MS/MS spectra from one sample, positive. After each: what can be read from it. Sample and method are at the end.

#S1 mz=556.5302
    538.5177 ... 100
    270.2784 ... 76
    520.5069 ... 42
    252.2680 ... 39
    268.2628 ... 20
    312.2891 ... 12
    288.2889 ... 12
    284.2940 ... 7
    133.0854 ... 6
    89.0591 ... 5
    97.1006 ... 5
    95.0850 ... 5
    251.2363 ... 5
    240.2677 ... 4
Ion C34H70NO4+, likely [M+H]+ of C34H69NO4; structure open. Likely class: Sphingolipids. Estimated probability 0.95. Elutes at 13.0 min.
Peak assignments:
  m/z 538.5177 C34H68NO3+
  m/z 520.5069 C34H66NO2+
  m/z 312.2891 C19H38NO2+
  m/z 288.2889 C17H38NO2+
  m/z 284.2940 C18H38NO+
  m/z 270.2784 C17H36NO+
  m/z 268.2628 C17H34NO+
  m/z 252.2680 C17H34N+
  m/z 251.2363 C17H31O+
  m/z 97.1006 C7H13+
  m/z 95.0850 C7H11+

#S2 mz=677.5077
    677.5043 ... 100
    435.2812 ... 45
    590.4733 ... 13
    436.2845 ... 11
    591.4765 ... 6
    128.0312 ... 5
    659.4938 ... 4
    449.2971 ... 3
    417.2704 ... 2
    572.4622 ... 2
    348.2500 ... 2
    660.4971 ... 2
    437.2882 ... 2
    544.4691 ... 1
Ion C37H70N2NaO7+, likely [M+Na]+ of C37H70N2O7; structure open. Likely class: Carboxylic acids and derivatives. Estimated probability 0.99. Elutes at 12.8 min.
Possible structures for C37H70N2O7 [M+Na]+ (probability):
  CC(C)CCCCCCCCCCCC(=O)OC(CCCCCCCCCCCC(C)C)CC(=O)NCC(=O)NC(CO)C(=O)O 0.48
  NAGlySer 15:0/17:0, CCCCCCCCCCCCCCC(=O)OC(CCCCCCCC)CCCCCCCC(=O)NCC(=O)NC(CO)C(=O)O 0.07
  CCCC(C)CCCCCCCCCC(CC(=O)NCC(=O)NC(CO)C(=O)O)OC(=O)CCCCCCCCCCCC(C)C 0.05
  other 0.40
Peak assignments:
  m/z 677.5043 C37H70N2NaO7+ precursor
  m/z 659.4938 C37H68N2NaO6+
  m/z 590.4733 C34H65NNaO5+
  m/z 572.4622 C34H63NNaO4+
  m/z 449.2971 C23H42N2NaO5+
  m/z 435.2812 C22H40N2NaO5+
  m/z 417.2704 C22H38N2NaO4+
  m/z 348.2500 C19H35NNaO3+
  m/z 128.0312 C3H7NNaO3+

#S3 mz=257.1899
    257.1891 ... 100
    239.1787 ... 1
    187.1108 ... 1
Composition C18H25O+; not identified further. Estimated probability 0.99. Elutes at 11.4 min.
Peak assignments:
  m/z 257.1891 C18H25O+ precursor
  m/z 239.1787 C18H23+
  m/z 187.1108 C13H15O+

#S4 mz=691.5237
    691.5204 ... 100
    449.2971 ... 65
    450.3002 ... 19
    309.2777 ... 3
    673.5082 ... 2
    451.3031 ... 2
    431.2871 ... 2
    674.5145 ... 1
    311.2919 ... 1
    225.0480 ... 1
Ion C38H72N2NaO7+, likely [M+Na]+ of C38H72N2O7; structure open. Estimated probability 0.92. Elutes at 13.2 min.
Possible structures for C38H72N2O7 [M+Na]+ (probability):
  CC(C)CCCCCCCCCCCC(=O)OC(CCCCCCCCCCCC(C)C)CC(=O)NCCC(=O)NC(CO)C(=O)O 0.10
  COC(=O)C(CO)NC(=O)CNC(=O)CC(CCCCCCCCCCCC(C)C)OC(=O)CCCCCCCCCCCC(C)C (in silico) 0.10
  CC(C)CCCCCCCCCCCC(=O)OC(CCCCCCCCCCCC(C)C)CC(=O)NCC(=O)NC(C(=O)O)C(C)O 0.04
  CC(C)CCCCCCCCCCCCC(CC(=O)NCC(=O)NC(CO)C(=O)O)OC(=O)CCCCCCCCCCCC(C)C (in silico) 0.03
  other 0.73
Peak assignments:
  m/z 691.5204 C38H72N2NaO7+ precursor
  m/z 449.2971 C23H42N2NaO5+
  m/z 309.2777 C20H37O2+

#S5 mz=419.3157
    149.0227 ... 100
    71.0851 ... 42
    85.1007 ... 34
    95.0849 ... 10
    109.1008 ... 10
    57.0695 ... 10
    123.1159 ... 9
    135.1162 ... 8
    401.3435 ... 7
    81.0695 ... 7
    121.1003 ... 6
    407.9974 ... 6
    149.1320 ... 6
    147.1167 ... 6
Ion C26H43O4+, likely [M+H]+ of C26H42O4; structure open. Likely class: Benzene and substituted derivatives. Estimated probability 0.96. Elutes at 11.5 min.
Possible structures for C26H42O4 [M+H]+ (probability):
  Diisononyl phthalate, CC(C)CCCCCCOC(=O)c1ccccc1C(=O)OCCCCCCC(C)C 0.08
  Maxacalcitol, C=C1C(=CC=C2CCCC3(C)C2CCC3C(C)OCCC(C)(C)O)CC(O)CC1O 0.04
  other 0.88
Peak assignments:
  m/z 149.1320 C11H17+
  m/z 149.0227 C8H5O3+
  m/z 147.1167 C11H15+
  m/z 135.1162 C10H15+
  m/z 123.1159 C9H15+
  m/z 121.1003 C9H13+
  m/z 109.1008 C8H13+
  m/z 95.0849 C7H11+
  m/z 85.1007 C6H13+
  m/z 81.0695 C6H9+
  m/z 71.0851 C5H11+
  m/z 57.0695 C4H9+

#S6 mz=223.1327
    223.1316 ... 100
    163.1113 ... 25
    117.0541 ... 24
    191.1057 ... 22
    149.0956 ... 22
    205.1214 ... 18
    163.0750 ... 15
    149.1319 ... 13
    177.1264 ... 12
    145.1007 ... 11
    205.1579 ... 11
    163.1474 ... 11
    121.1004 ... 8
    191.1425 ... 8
Composition C13H19O3+; not identified further. Estimated probability 0.99. Elutes at 15.0 min.
Peak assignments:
  m/z 223.1316 C13H19O3+ precursor
  m/z 205.1214 C13H17O2+
  m/z 191.1057 C12H15O2+
  m/z 177.1264 C12H17O+
  m/z 163.1113 C11H15O+
  m/z 163.0750 C10H11O2+
  m/z 149.1319 C11H17+
  m/z 149.0956 C10H13O+
  m/z 145.1007 C11H13+
  m/z 121.1004 C9H13+
  m/z 117.0541 C5H9O3+

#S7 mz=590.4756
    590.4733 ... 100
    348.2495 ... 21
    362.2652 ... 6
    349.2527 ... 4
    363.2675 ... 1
Ion C34H65NNaO5+, likely [M+Na]+ of C34H65NO5; structure open. Likely class: Carboxylic acids and derivatives. Estimated probability 0.99. Elutes at 13.7 min.
Possible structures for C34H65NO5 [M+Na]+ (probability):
  CC(C)CCCCCCCCCCCC(=O)OC(CCCCCCCCCCCC(C)C)CC(=O)NCC(=O)O 0.30
  NAGly 15:0/17:0, CCCCCCCCCCCCCCC(=O)OC(CCCCCCCC)CCCCCCCC(=O)NCC(=O)O 0.19
  CCCCCCCCCCCCCCC(CC(=O)NCC(=O)O)OC(=O)CCCCCCCCCCCC(C)C 0.06
  other 0.45
Peak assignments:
  m/z 590.4733 C34H65NNaO5+ precursor
  m/z 362.2652 C20H37NNaO3+
  m/z 348.2495 C19H35NNaO3+

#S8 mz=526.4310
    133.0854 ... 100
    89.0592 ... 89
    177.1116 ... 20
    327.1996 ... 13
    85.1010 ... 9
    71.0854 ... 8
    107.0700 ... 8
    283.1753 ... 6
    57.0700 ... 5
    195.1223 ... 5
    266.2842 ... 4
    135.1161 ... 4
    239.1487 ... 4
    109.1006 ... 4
Ion C27H60NO8+, likely [M+NH4]+ of C27H56O8; structure open. Likely class: Organooxygen compounds. Estimated probability 0.97. Elutes at 11.4 min.
Possible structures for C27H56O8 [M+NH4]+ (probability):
  CCCCCCCCCCCCCOCCOCCOCCOCCOCCOCCOCCO 0.19
  CCCCCCCCCCCC(C)OCCOCCOCCOCCOCCOCCOCCO (in silico) 0.10
  other 0.71
Peak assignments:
  m/z 327.1996 C14H31O8+
  m/z 195.1223 C8H19O5+
  m/z 135.1161 C10H15+
  m/z 107.0700 C4H11O3+
  m/z 85.1010 C6H13+
  m/z 71.0854 C5H11+
  m/z 57.0700 C4H9+

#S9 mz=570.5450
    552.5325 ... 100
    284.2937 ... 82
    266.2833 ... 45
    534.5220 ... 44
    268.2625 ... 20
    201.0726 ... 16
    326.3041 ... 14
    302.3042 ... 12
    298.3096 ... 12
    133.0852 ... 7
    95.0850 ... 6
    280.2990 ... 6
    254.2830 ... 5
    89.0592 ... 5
Ion C35H72NO4+, likely [M+H]+ of C35H71NO4; structure open. Estimated probability 0.99. Elutes at 13.9 min.
Peak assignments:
  m/z 552.5325 C35H70NO3+
  m/z 534.5220 C35H68NO2+
  m/z 326.3041 C20H40NO2+
  m/z 302.3042 C18H40NO2+
  m/z 298.3096 C19H40NO+
  m/z 284.2937 C18H38NO+
  m/z 280.2990 C19H38N+
  m/z 268.2625 C17H34NO+
  m/z 266.2833 C18H36N+
  m/z 254.2830 C17H36N+
  m/z 95.0850 C7H11+

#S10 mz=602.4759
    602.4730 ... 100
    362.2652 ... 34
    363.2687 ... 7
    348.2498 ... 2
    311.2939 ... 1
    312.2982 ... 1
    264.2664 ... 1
Ion C35H65NNaO5+, likely [M+Na]+ of C35H65NO5; structure open. Estimated probability 0.99. Elutes at 13.5 min.
Possible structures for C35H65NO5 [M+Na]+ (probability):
  COC(=O)CNC(=O)CC(CCCCCCCCCCCC(C)C)OC(=O)CCC=CCCCCCCCC(C)C 0.13
  2-[9-[(Z)-pentadec-9-enoyl]oxyoctadecanoylamino]acetic acid, CCCCCC=CCCCCCCCC(=O)OC(CCCCCCCCC)CCCCCCCC(=O)NCC(=O)O 0.12
  CC(C)CCCCCCCC=CCCC(=O)OC(CCCCCCCCCCCCC(C)C)CC(=O)NCC(=O)O (in silico) 0.07
  other 0.68
Peak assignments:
  m/z 602.4730 C35H65NNaO5+ precursor
  m/z 362.2652 C20H37NNaO3+
  m/z 348.2498 C19H35NNaO3+

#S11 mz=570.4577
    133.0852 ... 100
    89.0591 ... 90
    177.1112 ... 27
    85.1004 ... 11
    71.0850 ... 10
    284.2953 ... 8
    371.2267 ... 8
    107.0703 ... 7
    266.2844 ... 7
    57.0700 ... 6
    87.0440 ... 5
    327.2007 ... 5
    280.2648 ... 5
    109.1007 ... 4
Ion C29H64NO9+, likely [M+NH4]+ of C29H60O9; structure open. Likely class: Organooxygen compounds. Estimated probability 0.92. Elutes at 11.5 min.
Possible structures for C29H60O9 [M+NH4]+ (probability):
  CCCCCCCCCCCC(C)OCCOCCOCCOCCOCCOCCOCCOCCO 0.26
  CCCCCCCCCCCCCOCCOCCOCCOCCOCCOCCOCCOCCO 0.14
  CCCCCCCCCCC(CC)OCCOCCOCCOCCOCCOCCOCCOCCO (in silico) 0.04
  CCCCCCC(CCCCCC)OCCOCCOCCOCCOCCOCCOCCOCCO (in silico) 0.03
  other 0.53
Peak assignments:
  m/z 371.2267 C16H35O9+
  m/z 327.2007 C14H31O8+
  m/z 177.1112 C8H17O4+
  m/z 133.0852 C6H13O3+
  m/z 109.1007 C8H13+
  m/z 107.0703 C4H11O3+
  m/z 89.0591 C4H9O2+
  m/z 87.0440 C4H7O2+
  m/z 85.1004 C6H13+
  m/z 71.0850 C5H11+
  m/z 57.0700 C4H9+

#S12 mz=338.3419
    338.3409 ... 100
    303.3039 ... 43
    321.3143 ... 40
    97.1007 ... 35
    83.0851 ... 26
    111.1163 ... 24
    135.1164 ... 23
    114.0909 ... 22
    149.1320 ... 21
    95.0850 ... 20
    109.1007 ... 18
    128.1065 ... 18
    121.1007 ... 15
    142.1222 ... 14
C22H43NO, seen as [M+H]+: FA 22:1 amide. Belongs to fatty acid amide. Elutes at 11.5 min.
Peak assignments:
  m/z 338.3409 C22H44NO+ precursor
  m/z 321.3143 C22H41O+
  m/z 303.3039 C22H39+
  m/z 149.1320 C11H17+
  m/z 142.1222 C8H16NO+
  m/z 135.1164 C10H15+
  m/z 128.1065 C7H14NO+
  m/z 121.1007 C9H13+
  m/z 114.0909 C6H12NO+
  m/z 111.1163 C8H15+
  m/z 109.1007 C8H13+
  m/z 97.1007 C7H13+
  m/z 95.0850 C7H11+
  m/z 83.0851 C6H11+

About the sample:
Source given for the study: environmental samples
Instrument: LTQ Orbitrap Elite
Material: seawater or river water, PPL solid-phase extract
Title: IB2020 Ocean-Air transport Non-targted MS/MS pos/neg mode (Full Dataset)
